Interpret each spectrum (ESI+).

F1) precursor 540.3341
{"ms2": [[107.0836, 16, "C8H11+"], [109.0993, 17, "C8H13+"], [121.0991, 15], [126.0200, 100, "C2H8NO3S+"], [133.1009, 12, "C10H13+"], [135.1119, 13], [145.1000, 24, "C11H13+"], [147.1150, 15, "C11H15+"], [149.1298, 22, "C11H17+"], [159.1169, 25, "C12H15+"], [161.1303, 21, "C12H17+"], [163.1475, 13, "C12H19+"], [173.1313, 21, "C13H17+"], [175.1443, 15], [187.1470, 24, "C14H19+"], [189.1606, 16, "C14H21+"], [199.1466, 15, "C15H19+"], [201.1630, 34, "C15H21+"], [213.1640, 22], [215.1796, 38], [227.1781, 26, "C17H23+"], [236.0572, 35, "C8H14NO5S+"], [241.1951, 14], [248.0956, 19, "C10H18NO4S+"], [250.1079, 12], [255.2107, 47], [283.2404, 33, "C21H31+"], [323.2712, 42], [324.2729, 13], [351.2997, 12, "C26H39+ (loss of C3H11NO6S)"], [379.2984, 33], [380.3029, 12], [397.3079, 18], [504.3141, 49, "C29H46NO4S+ (loss of 2 H2O)"], [505.3162, 19], [522.3253, 22, "C29H48NO5S+ (loss of H2O)"]]}
Annotation: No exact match. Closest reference: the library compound, CC(CCC(O)C(C)C(=O)NCCS(=O)(=O)O)C1CCC2C3C(O)CC4CC(O)CCC4(C)C3CC(O)C12C ([M+H-2H2O]+ 538.3197), shifted by +2.0157 (+H2). That gives C29H50NO6S+. Likely change: two more hydrogens (a reduced form). The scaffold is a hypothesis. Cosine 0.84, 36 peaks. RT 265 s.

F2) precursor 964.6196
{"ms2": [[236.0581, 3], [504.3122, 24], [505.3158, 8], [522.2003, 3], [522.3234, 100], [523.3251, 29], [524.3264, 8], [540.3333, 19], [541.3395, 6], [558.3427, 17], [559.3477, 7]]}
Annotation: Unknown. RT 281 s.

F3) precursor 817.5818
{"ms2": [[255.2094, 14, "C19H27+"], [257.2248, 26, "C19H29+"], [258.2279, 5], [273.2197, 13, "C19H29O+"], [285.2562, 9, "C21H33+"], [295.2408, 4, "C22H31+"], [313.2508, 18, "C22H33O+"], [314.2544, 4], [331.2614, 100, "C22H35O2+"], [332.2647, 25], [333.2694, 3], [355.2610, 47, "C24H35O2+"], [356.2654, 12], [373.2716, 57, "C24H37O3+"], [374.2753, 15], [391.2821, 71, "C24H39O4+"], [392.2857, 18], [409.2924, 13, "C24H41O5+"], [410.2935, 3]]}
Annotation: Ion formula probably C48H81O10+. Likely class: Steroids and steroid derivatives. Confidence 0.86. RT 293 s.

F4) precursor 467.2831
{"ms2": [[107.0842, 22, "C8H11+"], [109.1012, 15, "C8H13+"], [119.0844, 13, "C9H11+"], [121.1002, 16, "C9H13+"], [133.0991, 22, "C10H13+"], [135.1155, 14, "C10H15+"], [143.0850, 14], [145.1007, 40, "C11H13+"], [147.1166, 38, "C11H15+"], [149.1319, 14, "C11H17+"], [157.0992, 17, "C12H13+"], [159.1170, 43, "C12H15+"], [161.1318, 24, "C12H17+"], [171.1168, 20, "C13H15+"], [173.1296, 29, "C13H17+"], [175.1455, 14, "C13H19+"], [185.1303, 16, "C14H17+"], [187.1476, 29, "C14H19+"], [199.1479, 21, "C15H19+"], [201.1633, 22, "C15H21+"], [213.1632, 41, "C16H21+"], [215.1762, 22, "C16H23+"], [227.1752, 18], [231.1737, 15], [241.1939, 19, "C18H25+"], [243.2090, 42, "C18H27+"], [253.1933, 57, "C19H25+"], [254.1989, 18], [255.2114, 28], [271.2062, 14], [281.2256, 20], [351.3026, 100, "C23H43S+ (loss of C3O5)"], [352.3061, 29], [369.3147, 51, "C26H41O+ (loss of H2O4S)"], [395.2915, 16], [413.3022, 42]]}
Annotation: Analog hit: a known compound | CC(CCCC(C)(O)COS(=O)(=O)O)C1CCC2C3C(O)CC4CC(O)CCC4(C)C3CC(O)C12C | [M+H-2H2O]+ | delta -30.0106 | -CH2O. Ion formula C26H43O5S+. Treat the relationship as a lead only. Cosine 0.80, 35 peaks. RT 303 s.

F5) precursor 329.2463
{"ms2": [[95.0812, 11], [105.0720, 19], [107.0823, 26], [109.0977, 14], [119.0846, 15, "C9H11+"], [121.0995, 25, "C9H13+"], [131.0839, 12, "C10H11+ (loss of C12H22O2)"], [133.0977, 21], [135.1161, 24, "C10H15+ (loss of C12H18O2)"], [145.1015, 28, "C11H13+ (loss of C11H20O2)"], [147.1146, 21, "C11H15+ (loss of C11H18O2)"], [149.0576, 18, "C9H9O2+ (loss of C13H24)"], [149.1341, 12], [152.0464, 12], [153.0718, 20], [159.1149, 34, "C12H15+ (loss of C10H18O2)"], [161.1324, 31, "C12H17+ (loss of C10H16O2)"], [163.1445, 9], [171.1159, 9, "C13H15+ (loss of C9H18O2)"], [173.1246, 14], [175.1419, 11], [185.1317, 9, "C14H17+ (loss of C8H16O2)"], [187.1483, 26, "C14H19+ (loss of C8H14O2)"], [189.1651, 10], [201.1306, 10], [201.1591, 8], [227.1795, 9, "C17H23+ (loss of C5H10O2)"], [233.0333, 11], [235.1674, 11, "C15H23O2+ (loss of C7H10)"], [247.1674, 8, "C16H23O2+ (loss of C6H10)"], [253.1953, 19, "C19H25+ (loss of C3H8O2)"], [255.1580, 10], [255.2093, 100, "C19H27+ (loss of C3H6O2)"], [256.2192, 22], [283.2312, 14], [327.0735, 9]]}
Annotation: Ion formula C22H33O2+; adduct and structure open. Confidence 0.99. RT 310 s.

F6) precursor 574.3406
{"ms2": [[126.0204, 61, "C2H8NO3S+"], [145.0995, 15, "C11H13+"], [147.1157, 12, "C11H15+"], [149.1302, 16], [159.1148, 12, "C12H15+"], [161.1294, 15], [185.1337, 13, "C11H21S+"], [213.1619, 27, "C16H21+"], [215.1759, 17, "C16H23+"], [227.1792, 18], [236.0563, 60], [241.1937, 11, "C18H25+"], [248.0955, 14, "C10H18NO4S+"], [253.1947, 100], [254.1986, 22], [255.2046, 19], [264.0918, 26], [267.1713, 11, "C19H23O+"], [281.2242, 15, "C21H29+"], [283.2388, 12], [321.2565, 41, "C21H37S+"], [322.2569, 21], [349.2888, 21], [351.2990, 13, "C26H39+"], [377.2826, 29], [379.2962, 15], [395.2945, 17], [397.2930, 17], [502.2974, 87, "C29H44NO4S+ (loss of H8O4)"], [503.3020, 30], [504.3106, 39], [518.2874, 16], [520.3085, 79, "C29H46NO5S+ (loss of 3 H2O)"], [521.3116, 27], [522.3228, 48], [542.2894, 11]]}
Annotation: Level 3: C29H51NO8S | [M+H]+ | CC(CCC(O)C(C)C(=O)NCCS(=O)(=O)O)C1CCC2C3C(O)CC4CC(O)CCC4(C)C3CC(O)C12C or isomer. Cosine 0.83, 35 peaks. RT 319 s.

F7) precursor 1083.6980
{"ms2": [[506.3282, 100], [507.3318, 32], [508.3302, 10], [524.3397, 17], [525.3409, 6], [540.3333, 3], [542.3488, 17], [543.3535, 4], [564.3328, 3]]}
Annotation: Ion formula C58H103N2O12S2+; adduct and structure open. Likely class: Steroids and steroid derivatives. Confidence 0.94. RT 329 s.
Ranked candidates for C29H51NO6S [2M+H]+: 3alpha,7alpha-dihydroxy-5beta-cholestan-26-oyl taurine, CC(CCCC(C)C1CCC2C3C(O)CC4CC(O)CCC4(C)C3CCC12C)C(=O)NCCS(=O)(=O)O, p=0.30; other, p=0.70

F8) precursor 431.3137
{"ms2": [[95.0832, 19, "C7H11+"], [107.0812, 22], [109.1028, 24], [119.0831, 22, "C9H11+"], [121.1024, 27], [133.1016, 18, "C10H13+"], [135.1141, 42], [143.0803, 14], [145.0990, 25, "C11H13+"], [147.1135, 36], [149.1295, 41], [159.1151, 50, "C12H15+"], [161.1305, 31, "C12H17+"], [163.1481, 20, "C12H19+"], [171.1212, 15], [173.1270, 34], [175.1463, 28, "C13H19+"], [185.1292, 22, "C14H17+"], [187.1472, 35, "C14H19+"], [189.1616, 22, "C14H21+"], [199.1500, 18], [201.1634, 44, "C15H21+"], [211.1478, 17, "C16H19+"], [213.1640, 27, "C16H21+"], [215.1770, 42, "C16H23+"], [227.1821, 14], [241.1974, 15], [253.1980, 25], [255.2065, 59, "C19H27+ (loss of C8H16O4)"], [303.1914, 16, "C19H27O3+ (loss of C8H16O)"], [317.2170, 14], [321.2572, 32, "C24H33+ (loss of C3H10O4)"], [339.2584, 17], [395.2905, 43, "C27H39O2+ (loss of 2 H2O)"], [413.3028, 100, "C27H41O3+ (loss of H2O)"], [414.3073, 20]]}
Annotation: Ion formula C27H43O4+; adduct and structure open. Confidence 1.00. RT 336 s.

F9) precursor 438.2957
{"ms2": [[155.0101, 5], [266.2825, 100, "C18H36N+ (loss of C3H9O6P)"], [267.2858, 19], [284.2929, 23, "C18H38NO+ (loss of C3H7O5P)"], [285.2968, 4], [364.2601, 5, "C18H39NO4P+ (loss of C3H6O2)"], [438.2933, 5, "C21H45NO6P+ (precursor)"]]}
Annotation: Tentative: LPE O-16:1 (C21H44NO6P, [M+H]+). The chain is known only by its carbons and double bonds. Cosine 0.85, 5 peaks. RT 359 s.

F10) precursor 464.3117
{"ms2": [[155.0107, 6], [292.2978, 100, "C20H38N+ (loss of C3H9O6P)"], [293.3007, 20], [310.3076, 28, "C20H40NO+ (loss of C3H7O5P)"], [311.3116, 6], [390.2751, 7, "C20H41NO4P+ (loss of C3H6O2)"], [446.2988, 4], [464.3097, 6, "C23H47NO6P+ (precursor)"]]}
Annotation: Ion formula C23H47NO6P+; adduct and structure open. Confidence 1.00. RT 367 s.

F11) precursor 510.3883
{"ms2": [[104.1049, 58, "C5H14NO+"], [124.9983, 22, "C2H6O4P+"], [181.0261, 13], [184.0719, 100, "C5H15NO4P+"], [185.0725, 5], [240.0997, 11], [338.2998, 3], [449.2363, 3], [508.3764, 16], [510.3872, 16, "C26H57NO6P+ (precursor)"]]}
Annotation: Tentative: LPC O-18:0 (C26H56NO6P, [M+H]+). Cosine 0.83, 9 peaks. RT 396 s.

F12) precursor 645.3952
{"ms2": [[148.0043, 5], [165.0944, 5], [167.9801, 3], [184.0728, 14], [194.9993, 9], [199.0142, 19], [322.2781, 4], [337.2171, 3], [349.2308, 3], [469.2798, 8, "C25H41O8+ (loss of C10H17NaO)"], [469.3625, 100, "C29H50NaO3+ (loss of C6H8O6)"], [470.2640, 4], [470.3069, 3], [470.3672, 47], [471.3748, 8, "C29H52NaO3+ (loss of C6H6O6)"], [517.2509, 4], [517.2933, 5], [518.2748, 3], [590.3865, 3], [627.3776, 4], [628.3286, 4]]}
Annotation: Likely formula C35H58O9 ([M+Na]+, ion C35H58NaO9+). Confidence 0.93. RT 404 s.

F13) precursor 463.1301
{"ms2": [[167.0582, 8, "C11H7N2+"], [207.0287, 5], [223.0623, 54], [224.0604, 8], [225.0422, 88], [226.0411, 21], [227.0161, 11], [227.0356, 11], [281.0360, 5], [281.0578, 5], [282.0480, 4], [283.0291, 6], [285.0093, 10], [292.2859, 3], [294.3105, 7], [298.9903, 3], [299.0596, 100], [300.0604, 27], [301.0607, 13], [302.0583, 8, "C16H10F2NO3+ (loss of C7H12FNS)"], [303.0164, 4], [355.0665, 5]]}
Annotation: Ion formula C23H22F3N2O3S+; adduct and structure open. Confidence 0.92. RT 424 s.

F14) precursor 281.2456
{"ms2": [[95.0838, 100, "C7H11+ (loss of C11H22O2)"], [96.0873, 12], [97.0668, 17], [97.0990, 22, "C7H13+ (loss of C11H20O2)"], [105.0695, 44, "C8H9+ (loss of C10H24O2)"], [107.0838, 63, "C8H11+ (loss of C10H22O2)"], [109.1008, 87, "C8H13+ (loss of C10H20O2)"], [111.0772, 13], [111.1163, 24, "C8H15+ (loss of C10H18O2)"], [119.0846, 47, "C9H11+ (loss of C9H22O2)"], [121.1008, 49, "C9H13+ (loss of C9H20O2)"], [122.0986, 10], [123.0807, 11, "C8H11O+ (loss of C10H22O)"], [123.1157, 32, "C9H15+ (loss of C9H18O2)"], [133.1007, 78, "C10H13+ (loss of C8H20O2)"], [135.1172, 33, "C10H15+ (loss of C8H18O2)"], [137.0947, 21, "C9H13O+ (loss of C9H20O)"], [137.1313, 13, "C10H17+ (loss of C8H16O2)"], [147.1159, 79, "C11H15+ (loss of C7H18O2)"], [149.1330, 20, "C11H17+ (loss of C7H16O2)"], [151.1079, 18], [151.1471, 10, "C11H19+ (loss of C7H14O2)"], [161.1331, 38], [163.1459, 20, "C12H19+ (loss of C6H14O2)"], [165.1042, 10], [165.1270, 13, "C11H17O+ (loss of C7H16O)"], [175.1502, 30], [176.1512, 13], [179.1387, 15], [179.1788, 10, "C13H23+ (loss of C5H10O2)"], [189.1619, 40], [203.1725, 10], [221.2278, 11], [245.2247, 32, "C18H29+ (loss of 2 H2O)"], [246.2256, 12], [263.2336, 13, "C18H31O+ (loss of H2O)"]]}
Annotation: Ion formula C18H33O2+; adduct and structure open. Confidence 1.00. RT 433 s.

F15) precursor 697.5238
{"ms2": [[146.9804, 25], [474.4626, 5], [492.4751, 4], [514.4569, 100], [515.4624, 35], [516.4655, 6], [638.4525, 56, "C34H66NNaO6P+ (loss of C3H9N)"], [639.4540, 23], [640.4606, 5, "C34H68NNaO6P+ (loss of C3H7N)"], [697.5260, 17, "C37H75N2NaO6P+ (precursor)"]]}
Annotation: Lipid SM 32:1;O2 (C37H75N2O6P, [M+Na]+); chains and positions are not fixed. Confidence 0.95. RT 480 s.

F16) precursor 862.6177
{"ms2": [[184.0733, 7], [252.2303, 3], [252.2653, 8, "C17H34N+"], [253.2685, 3], [264.2673, 100, "C18H34N+"], [265.2224, 3], [265.2679, 20], [282.2809, 16], [490.4813, 4], [502.4926, 8], [503.5008, 5], [504.5198, 4], [520.4360, 5], [520.5053, 30], [521.5112, 12], [845.6068, 4]]}
Annotation: C46H87NO13, [M+H]+: Hex2Cer 18:1;O2/16:0 or an isomer (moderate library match). Double-bond positions are not determined. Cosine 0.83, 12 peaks. RT 500 s.

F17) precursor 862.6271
{"ms2": [[184.0725, 8], [200.9450, 3], [226.9527, 4], [252.2665, 12, "C17H34N+"], [256.2582, 4], [264.2675, 100, "C18H34N+"], [265.2707, 25], [282.2761, 23, "C18H36NO+"], [283.2845, 6], [490.5001, 5, "C33H64NO+"], [502.5021, 6], [503.5020, 4], [520.5043, 32], [521.5123, 13], [844.6198, 3]]}
Annotation: Lipid Hex2Cer 18:1;O2/16:0 (C46H87NO13, [M+H]+), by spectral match. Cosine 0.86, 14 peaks. RT 501 s.

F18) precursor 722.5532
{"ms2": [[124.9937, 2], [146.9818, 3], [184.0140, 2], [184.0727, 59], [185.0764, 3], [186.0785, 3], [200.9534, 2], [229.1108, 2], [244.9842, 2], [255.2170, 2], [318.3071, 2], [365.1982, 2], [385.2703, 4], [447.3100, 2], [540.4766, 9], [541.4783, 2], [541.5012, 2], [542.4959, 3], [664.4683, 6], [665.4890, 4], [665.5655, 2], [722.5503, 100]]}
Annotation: Not annotated. RT 517 s.

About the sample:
Source given for the study: animalia
Mass spectrometer: maXis
Preparation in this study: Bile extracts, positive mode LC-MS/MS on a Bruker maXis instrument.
Material: bile
Method: positive mode LC-MS/MS, maXis
Dataset: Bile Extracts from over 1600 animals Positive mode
